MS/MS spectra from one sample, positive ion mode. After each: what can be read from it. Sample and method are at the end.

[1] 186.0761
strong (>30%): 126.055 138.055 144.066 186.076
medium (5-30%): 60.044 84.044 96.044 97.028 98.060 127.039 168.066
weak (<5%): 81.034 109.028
The ion is C8H12NO4+. Class: Organooxygen compounds. Estimated probability 1.00. Observed at 0.6 min.
Fragment ions: 60.044: C2H6NO+; 84.044: C4H6NO+; 96.044: C5H6NO+; 97.028: C5H5O2+; 98.060: C5H8NO+; 109.028: C6H5O2+; 126.055: C6H8NO2+; 127.039: C6H7O3+; 138.055: C7H8NO2+; 144.066: C6H10NO3+; 168.066: C8H10NO3+; 186.076: C8H12NO4+ (precursor)

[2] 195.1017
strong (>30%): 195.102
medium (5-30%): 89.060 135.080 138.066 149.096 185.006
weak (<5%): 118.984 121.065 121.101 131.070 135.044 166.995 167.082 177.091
Ion C11H15O3+, likely [M+H]+ of C11H14O3; structure open. Estimated probability 0.95. Observed at 0.6 min.
Fragment ions: 121.065: C8H9O+; 121.101: C9H13+; 131.070: C6H11O3+; 135.044: C8H7O2+; 135.080: C9H11O+; 149.096: C10H13O+; 177.091: C11H13O2+; 195.102: C11H15O3+ (precursor)

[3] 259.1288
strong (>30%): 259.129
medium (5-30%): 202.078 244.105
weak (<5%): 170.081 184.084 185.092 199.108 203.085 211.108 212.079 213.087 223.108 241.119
The ion is C11H19N2O5+. This ion alone may not settle the call. Estimated probability 0.98. Observed at 0.7 min.
Fragment ions: 170.081: C8H12NO3+; 184.084: C8H12N2O3+•; 185.092: C8H13N2O3+; 199.108: C9H15N2O3+; 213.087: C9H13N2O4+; 223.108: C11H15N2O3+; 241.119: C11H17N2O4+; 244.105: C10H16N2O5+•; 259.129: C11H19N2O5+ (precursor)

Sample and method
Listed for the study as a whole: Synechococcus, environmental samples
Acquired on: Orbitrap Exploris 480
Preparation in this study: Seawater DOM extracted by PPL SPE, mixed with Synechococcus methanol extract, redissolved in 50% methanol. Hypersil Gold C18 column, water/acetonitrile with 0.1% formic acid gradient, Orbitrap Exploris 480, HESI positive mode, MS2 DDA.
Sample metadata: method: Pos mode, MS2, Orbitrap Exploris 480, C18; material: DOM extract with medium algal extract (15 ug)
Dataset: DOM Interlab Ring Trial LCMS - Lab 26
Keywords: LCMS, DOM, Algal, Interlab
Repository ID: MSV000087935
